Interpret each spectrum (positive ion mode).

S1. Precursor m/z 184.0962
strong (>30%): 184.0968 [C9H14NO3+ (precursor)]
medium (5-30%): 43.0177 [C2H3O+ (loss of C7H11NO2)] 125.0599 [C7H9O2+ (loss of C2H5NO)] 139.0753 [C8H11O2+ (loss of CH3NO)] 166.0865 [C9H12NO2+ (loss of H2O)] 167.0703 [C9H11O3+ (loss of NH3)]
weak (<5%): 97.0642 [C6H9O+ (loss of C3H5NO2)] 107.0488 [C7H7O+ (loss of C2H7NO2)] 121.0648 [C8H9O+ (loss of CH5NO2)] 142.0861 [C7H12NO2+ (loss of C2H2O)]
Annotation: Likely formula C9H13NO3 ([M+H]+, ion C9H14NO3+). RT = 5.4 min.
Candidates for C9H13NO3 [M+H]+, with the chance of each: 15% 3-Aipta, CC(=O)C1=C(O)C(C(C)C)NC1=O; 85% other

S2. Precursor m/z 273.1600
strong (>30%): 41.0381 [C3H5+] 69.0695 [C5H9+] 118.0648 [C8H8N+ (loss of C8H13NO2)]
medium (5-30%): 130.0647 [C9H8N+ (loss of C7H13NO2)] 142.0659 143.0722 [C10H9N+•] 144.0803 [C10H10N+ (loss of C6H11NO2)] 146.0599 [C9H8NO+ (loss of C7H13NO)] 181.0882 196.1112 [C14H14N+ (loss of C2H7NO2)]
Annotation: Ion formula C16H21N2O2+; adduct and structure open. RT = 6.1 min.
Candidates for C16H20N2O2 [M+H]+, with the chance of each: 4% 2-amino-3-[1-(3-methylbut-2-enyl)indol-3-yl]propanoic acid, CC(C)=CCn1cc(CC(N)C(=O)O)c2ccccc21; 4% R-n-dmat, C=CC(C)(C)n1cc(CC(N)C(=O)O)c2ccccc21; 4% CC(C)=CCc1cccc2[nH]cc(CC(N)C(=O)O)c12; 88% other

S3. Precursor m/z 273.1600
strong (>30%): 256.1336 [C16H18NO2+ (loss of NH3)]
medium (5-30%): 69.0697 [C5H9+] 188.0702 [C11H10NO2+ (loss of C5H11N)] 205.0969 217.0977
weak (<5%): 130.0652 [C9H8N+ (loss of C7H13NO2)] 146.0597 [C9H8NO+ (loss of C7H13NO)] 257.1365
Annotation: Level 3: related to the [M+H]+ ion of Tryptophan butyl ester, CCCCOC(=O)C(N)Cc1c[nH]c2ccccc12, with +C (+12.0000 Da). Formula C16H20N2O2, [M+H]+. Treat the relationship as a lead only. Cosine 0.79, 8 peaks. RT = 6.1 min

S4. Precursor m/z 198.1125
strong (>30%): 198.1127 [C10H16NO3+ (precursor)]
medium (5-30%): 120.0399 125.0228 [C6H5O3+ (loss of C4H11N)] 138.0911 [C8H12NO+ (loss of C2H4O2)] 139.0745 [C8H11O2+ (loss of C2H5NO)] 153.0906 [C9H13O2+ (loss of CH3NO)] 158.0013 180.0571 180.1030 181.0856 [C10H13O3+ (loss of NH3)]
Annotation: Ion formula C10H16NO3+; adduct and structure open. RT = 6.4 min

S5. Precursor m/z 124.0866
strong (>30%): 42.0331 [C2H4N+ (loss of C4H6N2)]
medium (5-30%): 43.0283 51.9381 55.9343 66.0337 [C4H4N+ (loss of C2H6N2)] 67.9335
weak (<5%): 55.9495
Annotation: Likely formula C6H9N3 ([M+H]+, ion C6H10N3+). RT = 5.6 min.
Candidates for C6H9N3 [M+H]+, with the chance of each: 18% 2,4,6-trimethyl-1,3,5-triazine, Cc1nc(C)nc(C)n1; 5% 2-amino-4,6-dimethylpyrimidine, Cc1cc(C)nc(N)n1; 4% Cyanomethine, Cc1cc(N)nc(C)n1; 73% other

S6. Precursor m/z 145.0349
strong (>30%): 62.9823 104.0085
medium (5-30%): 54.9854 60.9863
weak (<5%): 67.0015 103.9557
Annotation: No annotation. RT = 5.7 min

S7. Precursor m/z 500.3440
strong (>30%): 411.2961 [C21H39N4O4+ (loss of C3H7NO2)] 500.3439 [C24H46N5O6+ (precursor)]
medium (5-30%): 86.0967 [C5H12N+] 298.2124 [C15H28N3O3+] 316.2221 [C15H30N3O4+ (loss of C9H16N2O2)] 383.3045 [C23H37N5+•]
weak (<5%): 185.1280 [C9H17N2O2+] 244.1988 253.1918 482.3292
Annotation: Likely formula C24H45N5O6 ([M+H]+, ion C24H46N5O6+). RT = 6.3 min

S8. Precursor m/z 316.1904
strong (>30%): 93.0695 [C7H9+] 107.0847 [C8H11+] 123.0443 [C7H7O2+ (loss of C12H19NO)] 135.1159 [C10H15+ (loss of C9H11NO3)]
medium (5-30%): 43.0536 [C3H7+] 119.0483 [C8H7O+ (loss of C11H19NO2)] 136.0741 147.0440 [C9H7O2+ (loss of C10H19NO)] 175.0755 [C11H11O2+ (loss of C8H15NO)] 231.0997
Annotation: Ion formula C19H26NO3+; adduct and structure open. RT = 5.5 min

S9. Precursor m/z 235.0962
strong (>30%): 217.0862 [C13H13O3+ (loss of H2O)] 235.0968 [C13H15O4+ (precursor)]
medium (5-30%): 185.0593 [C12H9O2+ (loss of CH6O2)] 189.0906 [C12H13O2+ (loss of CH2O2)]
weak (<5%): 202.0627
Annotation: Likely formula C13H14O4 ([M+H]+, ion C13H15O4+). RT = 5.3 min

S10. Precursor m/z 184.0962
strong (>30%): 139.0753 [C8H11O2+ (loss of CH3NO)] 184.0962 [C9H14NO3+ (precursor)]
medium (5-30%): 43.0170 [C2H3O+ (loss of C7H11NO2)] 97.0645 [C6H9O+ (loss of C3H5NO2)] 111.0802 [C7H11O+ (loss of C2H3NO2)] 125.0595 [C7H9O2+ (loss of C2H5NO)] 141.0410 166.0858 [C9H12NO2+ (loss of H2O)] 167.0701 [C9H11O3+ (loss of NH3)]
weak (<5%): 97.0284 [C5H5O2+ (loss of C4H9NO)]
Annotation: Likely formula C9H13NO3 ([M+H]+, ion C9H14NO3+). RT = 5.5 min.
Candidates for C9H13NO3 [M+H]+, with the chance of each: 15% 3-Aipta, CC(=O)C1=C(O)C(C(C)C)NC1=O; 85% other

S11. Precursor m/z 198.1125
strong (>30%): 57.0699 [C4H9+ (loss of C6H7NO3)] 82.0285 [C4H4NO+ (loss of C6H12O2)] 83.0123 [C4H3O2+ (loss of C6H13NO)] 97.0263 97.0656 100.0394 [C4H6NO2+ (loss of C6H10O)] 106.9795 125.0219 125.0593 [C7H9O2+ (loss of C3H7NO)] 139.0759 [C8H11O2+ (loss of C2H5NO)]
Annotation: Ion formula C10H16NO3+; adduct and structure open. RT = 6.4 min

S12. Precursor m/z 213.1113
strong (>30%): 44.9924 55.0543 [C4H7+ (loss of C7H10O4)] 57.0699 [C4H9+ (loss of C7H8O4)] 65.0383 [C5H5+ (loss of C6H12O4)] 67.0535 [C5H7+ (loss of C6H10O4)] 72.9368 79.0537 [C6H7+ (loss of C5H10O4)] 93.0700 [C7H9+ (loss of C4H8O4)] 106.9547
medium (5-30%): 120.9502
Annotation: Ion formula C11H17O4+; adduct and structure open. RT = 6.1 min

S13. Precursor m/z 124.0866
strong (>30%): 42.0331 [C2H4N+ (loss of C4H6N2)] 83.0605 [C4H7N2+ (loss of C2H3N)] 124.0870 [C6H10N3+ (precursor)]
medium (5-30%): 80.0497 [C5H6N+ (loss of CH4N2)] 82.9345 107.0612
weak (<5%): 55.9342 106.0270
Annotation: Ion formula C6H10N3+; adduct and structure open. RT = 5.7 min

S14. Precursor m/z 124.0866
strong (>30%): 42.0339 [C2H4N+ (loss of C4H6N2)]
medium (5-30%): 40.9866 41.0385 [C3H5+ (loss of C3H5N3)] 55.9344 122.0596
weak (<5%): 42.0674 66.0313
Annotation: Likely formula C6H9N3 ([M+H]+, ion C6H10N3+). RT = 5.7 min.
Candidates for C6H9N3 [M+H]+, with the chance of each: 28% 2-amino-4,6-dimethylpyrimidine, Cc1cc(C)nc(N)n1; 4% benzene-1,3,5-triamine, Nc1cc(N)cc(N)c1; 68% other

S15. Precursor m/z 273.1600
strong (>30%): 69.0698 [C5H9+] 146.0601 [C9H8NO+ (loss of C7H13NO)] 256.1327 [C16H18NO2+ (loss of NH3)]
medium (5-30%): 41.0387 [C3H5+] 130.0663 170.0600 [C11H8NO+ (loss of C5H13NO)] 188.0699 [C11H10NO2+ (loss of C5H11N)] 200.0695 [C12H10NO2+ (loss of C4H11N)] 214.1234 255.1112
Annotation: Likely formula C16H20N2O2 ([M+H]+, ion C16H21N2O2+). Likely class: Indoles and derivatives. RT = 6.1 min.
Candidates for C16H20N2O2 [M+H]+, with the chance of each: 5% 2-amino-3-[1-(3-methylbut-2-enyl)indol-3-yl]propanoic acid, CC(C)=CCn1cc(CC(N)C(=O)O)c2ccccc21; 4% CC(C)=CCc1cccc2[nH]cc(CC(N)C(=O)O)c12; 3% 7-(3-methylbut-2-enyl)-tryptophan, CC(C)=CCc1cccc2c(CC(N)C(=O)O)c[nH]c12; 3% R-n-dmat, C=CC(C)(C)n1cc(CC(N)C(=O)O)c2ccccc21; 85% other

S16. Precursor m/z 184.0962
strong (>30%): 43.0171 [C2H3O+ (loss of C7H11NO2)] 93.0695 [C7H9+ (loss of C2H5NO3)] 125.0589 [C7H9O2+ (loss of C2H5NO)] 139.0751 [C8H11O2+ (loss of CH3NO)]
medium (5-30%): 58.9599 79.0540 [C6H7+ (loss of C3H7NO3)] 114.0930 121.0650 [C8H9O+ (loss of CH5NO2)] 124.0760 [C7H10NO+ (loss of C2H4O2)] 166.0860 [C9H12NO2+ (loss of H2O)]
Annotation: Likely formula C9H13NO3 ([M+H]+, ion C9H14NO3+). RT = 5.6 min.
Candidates for C9H13NO3 [M+H]+, with the chance of each: 41% 3-Aipta, CC(=O)C1=C(O)C(C(C)C)NC1=O; 9% chaetoglocin C, CCC1CNC(=O)C(C(C)=O)=C1O; 3% 4-butanoylpiperidine-2,6-dione, CCCC(=O)C1CC(=O)NC(=O)C1; 47% other

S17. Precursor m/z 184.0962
strong (>30%): 43.0173 [C2H3O+ (loss of C7H11NO2)]
medium (5-30%): 41.0384 [C3H5+ (loss of C6H9NO3)] 55.0536 [C4H7+ (loss of C5H7NO3)] 72.0818 79.0534 [C6H7+ (loss of C3H7NO3)] 82.0057 91.0542 [C7H7+ (loss of C2H7NO3)] 97.9701 121.0665 123.0314 [C6H5NO2+•]
Annotation: Likely formula C9H13NO3 ([M+H]+, ion C9H14NO3+). RT = 5.6 min.
Candidates for C9H13NO3 [M+H]+, with the chance of each: 15% 3-Aipta, CC(=O)C1=C(O)C(C(C)C)NC1=O; 13% 5-ethyl-3-(1-hydroxyethylidene)piperidine-2,4-dione, CCC1CNC(=O)C(=C(C)O)C1=O; 72% other

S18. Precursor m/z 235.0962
strong (>30%): 91.0541 [C7H7+ (loss of C6H8O4)] 115.0536 [C9H7+ (loss of C4H8O4)] 127.0536 [C10H7+ (loss of C3H8O4)] 128.0615 [C10H8+•] 131.0490 [C9H7O+ (loss of C4H8O3)] 157.0642 [C11H9O+ (loss of C2H6O3)]
medium (5-30%): 129.0696 [C10H9+ (loss of C3H6O4)] 139.0530 [C11H7+ (loss of C2H8O4)] 174.0679 [C11H10O2+•] 185.0582
Annotation: Ion formula C13H15O4+; adduct and structure open. RT = 5.4 min

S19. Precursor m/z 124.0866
strong (>30%): 42.0330 [C2H4N+ (loss of C4H6N2)] 83.0604 [C4H7N2+ (loss of C2H3N)] 107.0608 [C6H7N2+ (loss of NH3)] 124.0865 [C6H10N3+ (precursor)]
medium (5-30%): 43.0170 66.0336 [C4H4N+ (loss of C2H6N2)] 67.9339 81.9371 82.9398
Annotation: Ion formula C6H10N3+; adduct and structure open. RT = 5.9 min

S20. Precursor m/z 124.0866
strong (>30%): 42.0331 [C2H4N+ (loss of C4H6N2)] 83.0604 [C4H7N2+ (loss of C2H3N)] 124.0881
medium (5-30%): 43.0164 55.9337 72.9380 79.0576 107.0594 [C6H7N2+ (loss of NH3)]
Annotation: Ion formula C6H10N3+; adduct and structure open. RT = 6.3 min

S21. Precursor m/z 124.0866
strong (>30%): 42.0331 [C2H4N+ (loss of C4H6N2)] 83.0605 [C4H7N2+ (loss of C2H3N)] 124.0870 [C6H10N3+ (precursor)]
medium (5-30%): 66.0340 [C4H4N+ (loss of C2H6N2)] 91.0022
weak (<5%): 107.0608 [C6H7N2+ (loss of NH3)]
Annotation: Ion formula C6H10N3+; adduct and structure open. RT = 6.4 min

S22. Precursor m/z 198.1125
strong (>30%): 43.0170 [C2H3O+ (loss of C8H13NO2)] 57.0700 [C4H9+ (loss of C6H7NO3)] 125.0214 142.0488 [C6H8NO3+ (loss of C4H8)] 181.0876
medium (5-30%): 96.0442 [C5H6NO+ (loss of C5H10O2)] 100.0395 [C4H6NO2+ (loss of C6H10O)] 102.0552 [C4H8NO2+ (loss of C6H8O)] 111.0805 [C7H11O+ (loss of C3H5NO2)] 153.0883
Annotation: Ion formula C10H16NO3+; adduct and structure open. RT = 6.3 min

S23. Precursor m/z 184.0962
strong (>30%): 43.0173 [C2H3O+ (loss of C7H11NO2)] 72.0808 [C4H10N+ (loss of C5H4O3)] 83.0491 [C5H7O+ (loss of C4H7NO2)] 121.0642 [C8H9O+ (loss of CH5NO2)] 125.0591 [C7H9O2+ (loss of C2H5NO)] 139.0744 [C8H11O2+ (loss of CH3NO)]
medium (5-30%): 79.0539 [C6H7+ (loss of C3H7NO3)] 97.0646 [C6H9O+ (loss of C3H5NO2)] 107.0491 [C7H7O+ (loss of C2H7NO2)] 184.0967 [C9H14NO3+ (precursor)]
Annotation: Likely formula C9H13NO3 ([M+H]+, ion C9H14NO3+). RT = 5.5 min.
Candidates for C9H13NO3 [M+H]+, with the chance of each: 41% 3-Aipta, CC(=O)C1=C(O)C(C(C)C)NC1=O; 9% chaetoglocin C, CCC1CNC(=O)C(C(C)=O)=C1O; 3% 4-butanoylpiperidine-2,6-dione, CCCC(=O)C1CC(=O)NC(=O)C1; 47% other

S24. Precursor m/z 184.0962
strong (>30%): 41.0383 [C3H5+ (loss of C6H9NO3)] 42.0323 43.0176 [C2H3O+ (loss of C7H11NO2)] 43.0527 55.0169 [C3H3O+ (loss of C6H11NO2)] 55.0541 [C4H7+ (loss of C5H7NO3)] 67.0177 [C4H3O+ (loss of C5H11NO2)] 77.0391 [C6H5+ (loss of C3H9NO3)]
medium (5-30%): 42.0399 53.0391 [C4H5+ (loss of C5H9NO3)]
Annotation: Likely formula C9H13NO3 ([M+H]+, ion C9H14NO3+). RT = 5.5 min.
Candidates for C9H13NO3 [M+H]+, with the chance of each: 15% 3-Aipta, CC(=O)C1=C(O)C(C(C)C)NC1=O; 13% 5-ethyl-3-(1-hydroxyethylidene)piperidine-2,4-dione, CCC1CNC(=O)C(=C(C)O)C1=O; 72% other

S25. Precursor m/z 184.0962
strong (>30%): 184.0964 [C9H14NO3+ (precursor)]
medium (5-30%): 43.0172 [C2H3O+ (loss of C7H11NO2)] 125.0597 [C7H9O2+ (loss of C2H5NO)] 139.0751 [C8H11O2+ (loss of CH3NO)] 166.0871 167.0711
weak (<5%): 71.0487 [C4H7O+ (loss of C5H7NO2)] 84.9589 121.0645 [C8H9O+ (loss of CH5NO2)] 142.0853 [C7H12NO2+ (loss of C2H2O)]
Annotation: Ion formula C9H14NO3+; adduct and structure open. RT = 5.5 min

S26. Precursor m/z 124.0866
strong (>30%): 42.0329 [C2H4N+ (loss of C4H6N2)] 83.0600 [C4H7N2+ (loss of C2H3N)] 124.0864 [C6H10N3+ (precursor)]
medium (5-30%): 55.9331 80.0494 [C5H6N+ (loss of CH4N2)] 118.9976
weak (<5%): 66.0313 95.9390
Annotation: Ion formula C6H10N3+; adduct and structure open. RT = 5.8 min

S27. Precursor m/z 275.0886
strong (>30%): 84.0804 91.0543 [C7H7+ (loss of C4H4N6O3)] 257.0773 [C11H9N6O2+ (loss of H2O)]
medium (5-30%): 42.0336 [C2H4N+] 87.0542 [C3H7N2O+ (loss of C8H4N4O2)] 118.0655 [C8H8N+ (loss of C3H3N5O3)] 129.1017 174.0545 192.9379
weak (<5%): 136.0754 [C8H10NO+ (loss of C3HN5O2)]
Annotation: Formula C11H10N6O3 ([M+H]+), rings plus double bonds: 10. No structure assigned. RT = 5.4 min

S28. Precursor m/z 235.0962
strong (>30%): 157.0647 [C11H9O+ (loss of C2H6O3)] 185.0588 [C12H9O2+ (loss of CH6O2)] 217.0853 [C13H13O3+ (loss of H2O)]
medium (5-30%): 129.0703 [C10H9+ (loss of C3H6O4)] 141.0691 [C11H9+ (loss of C2H6O4)] 158.0700 174.0665 [C11H10O2+•] 187.0746 [C12H11O2+ (loss of CH4O2)] 189.0903 [C12H13O2+ (loss of CH2O2)] 202.0619 [C12H10O3+•]
Annotation: Likely formula C13H14O4 ([M+H]+, ion C13H15O4+). RT = 5.4 min

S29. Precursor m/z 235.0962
strong (>30%): 157.0637 [C11H9O+ (loss of C2H6O3)] 185.0586 [C12H9O2+ (loss of CH6O2)] 217.0850 [C13H13O3+ (loss of H2O)]
medium (5-30%): 141.0689 [C11H9+ (loss of C2H6O4)] 169.0647 [C12H9O+ (loss of CH6O3)] 174.0661 [C11H10O2+•] 186.0665 [C12H10O2+•] 187.0749 [C12H11O2+ (loss of CH4O2)] 189.0901 [C12H13O2+ (loss of CH2O2)] 202.0621 [C12H10O3+•]
Annotation: Likely formula C13H14O4 ([M+H]+, ion C13H15O4+). RT = 5.4 min

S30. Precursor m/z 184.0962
strong (>30%): 125.0595 [C7H9O2+ (loss of C2H5NO)] 139.0748 [C8H11O2+ (loss of CH3NO)] 184.0960 [C9H14NO3+ (precursor)]
medium (5-30%): 41.0374 43.0169 [C2H3O+ (loss of C7H11NO2)] 98.9717 100.0513 107.0479 [C7H7O+ (loss of C2H7NO2)] 121.0647 [C8H9O+ (loss of CH5NO2)] 167.0710
Annotation: Ion formula C9H14NO3+; adduct and structure open. RT = 5.6 min

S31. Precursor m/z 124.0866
strong (>30%): 42.0331 [C2H4N+ (loss of C4H6N2)]
medium (5-30%): 43.0280 65.0370 67.9345
weak (<5%): 42.0674
Annotation: Likely formula C6H9N3 ([M+H]+, ion C6H10N3+). RT = 5.7 min.
Candidates for C6H9N3 [M+H]+, with the chance of each: 17% 2,4,6-trimethyl-1,3,5-triazine, Cc1nc(C)nc(C)n1; 5% 2-amino-4,6-dimethylpyrimidine, Cc1cc(C)nc(N)n1; 4% Cyanomethine, Cc1cc(N)nc(C)n1; 74% other

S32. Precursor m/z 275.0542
strong (>30%): 117.0690 127.0536 [C10H7+ (loss of C4H4O6)] 145.0273 [C9H5O2+ (loss of C5H6O4)] 145.0660 147.0436 [C9H7O2+ (loss of C5H4O4)] 155.0493 [C11H7O+ (loss of C3H4O5)] 173.0594 [C11H9O2+ (loss of C3H2O4)] 183.0447 211.0394 [C13H7O3+ (loss of CH2O2 + H2O)] 229.0485 [C13H9O4+ (loss of CH2O2)]
Annotation: Likely formula C14H10O6 ([M+H]+, ion C14H11O6+). RT = 6.2 min.
Candidates for C14H10O6 [M+H]+, with the chance of each: 43% Parasperone A, O=c1cc(CO)oc2cc3cc(O)cc(O)c3c(O)c12; 14% O=C1OC(c2oc(CO)cc(=O)c2O)c2ccccc21; 6% O=C1C(=Cc2ccc(CO)o2)Oc2cc(O)cc(O)c21; 37% other

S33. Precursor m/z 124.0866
strong (>30%): 42.0332 [C2H4N+ (loss of C4H6N2)] 83.0599 [C4H7N2+ (loss of C2H3N)] 124.0865 [C6H10N3+ (precursor)]
medium (5-30%): 43.0288 55.9334
weak (<5%): 42.0591
Annotation: Ion formula C6H10N3+; adduct and structure open. RT = 6.2 min

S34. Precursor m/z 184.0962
strong (>30%): 139.0753 [C8H11O2+ (loss of CH3NO)] 184.0968 [C9H14NO3+ (precursor)]
medium (5-30%): 125.0592 [C7H9O2+ (loss of C2H5NO)] 166.0858 [C9H12NO2+ (loss of H2O)] 167.0704 [C9H11O3+ (loss of NH3)]
weak (<5%): 43.0174 [C2H3O+ (loss of C7H11NO2)] 111.0802 [C7H11O+ (loss of C2H3NO2)] 121.0644 [C8H9O+ (loss of CH5NO2)] 124.0755 [C7H10NO+ (loss of C2H4O2)] 142.0505
Annotation: Likely formula C9H13NO3 ([M+H]+, ion C9H14NO3+). RT = 5.4 min.
Candidates for C9H13NO3 [M+H]+, with the chance of each: 15% 3-Aipta, CC(=O)C1=C(O)C(C(C)C)NC1=O; 85% other

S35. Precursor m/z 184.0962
strong (>30%): 43.0172 [C2H3O+ (loss of C7H11NO2)] 77.0381 [C6H5+ (loss of C3H9NO3)]
medium (5-30%): 41.0375 [C3H5+ (loss of C6H9NO3)] 43.0416 55.0164 55.0543 [C4H7+ (loss of C5H7NO3)] 56.9413 67.0171 [C4H3O+ (loss of C5H11NO2)] 79.0538 [C6H7+ (loss of C3H7NO3)] 106.0646 [C7H8N+ (loss of C2H6O3)]
Annotation: Likely formula C9H13NO3 ([M+H]+, ion C9H14NO3+). RT = 5.5 min.
Candidates for C9H13NO3 [M+H]+, with the chance of each: 15% 3-Aipta, CC(=O)C1=C(O)C(C(C)C)NC1=O; 13% 5-ethyl-3-(1-hydroxyethylidene)piperidine-2,4-dione, CCC1CNC(=O)C(=C(C)O)C1=O; 72% other

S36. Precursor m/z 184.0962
strong (>30%): 43.0174 [C2H3O+ (loss of C7H11NO2)] 55.0541 [C4H7+ (loss of C5H7NO3)]
medium (5-30%): 41.0381 [C3H5+ (loss of C6H9NO3)] 43.0534 [C3H7+ (loss of C6H7NO3)] 53.0383 [C4H5+ (loss of C5H9NO3)] 55.0170 [C3H3O+ (loss of C6H11NO2)] 67.0173 [C4H3O+ (loss of C5H11NO2)] 77.0381 [C6H5+ (loss of C3H9NO3)] 91.0540 [C7H7+ (loss of C2H7NO3)] 95.0359
Annotation: Ion formula C9H14NO3+; adduct and structure open. RT = 5.4 min

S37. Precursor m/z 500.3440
strong (>30%): 86.0957 [C5H12N+] 157.1327 [C8H17N2O+]
medium (5-30%): 44.0477 185.1281 [C9H17N2O2+] 199.1806 [C11H23N2O+]
weak (<5%): 203.1377 [C9H19N2O3+] 253.9985
Annotation: Ion formula C24H46N5O6+; adduct and structure open. Likely class: Polypeptides. RT = 6.4 min

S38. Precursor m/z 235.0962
strong (>30%): 115.0542 [C9H7+ (loss of C4H8O4)] 127.0537 [C10H7+ (loss of C3H8O4)] 128.0618 [C10H8+•] 131.0488 [C9H7O+ (loss of C4H8O3)] 157.0644 [C11H9O+ (loss of C2H6O3)]
medium (5-30%): 91.0541 [C7H7+ (loss of C6H8O4)] 129.0696 [C10H9+ (loss of C3H6O4)] 139.0540 [C11H7+ (loss of C2H8O4)] 141.0699 [C11H9+ (loss of C2H6O4)] 145.0646 [C10H9O+ (loss of C3H6O3)]
Annotation: Ion formula C13H15O4+; adduct and structure open. RT = 5.3 min

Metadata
Species: Aspergillus section Flavi
Mass spectrometer: Agilent Quadrupole Time-of-Flight LC/MS
Preparation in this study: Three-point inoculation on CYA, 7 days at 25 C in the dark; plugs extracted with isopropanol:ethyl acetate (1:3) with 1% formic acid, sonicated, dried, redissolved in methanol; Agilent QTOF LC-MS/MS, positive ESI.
Medium: Czapek yeast agar (CYA)
Extract: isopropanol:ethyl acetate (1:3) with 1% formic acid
Material: agar culture plugs
Time: 7 days
Study: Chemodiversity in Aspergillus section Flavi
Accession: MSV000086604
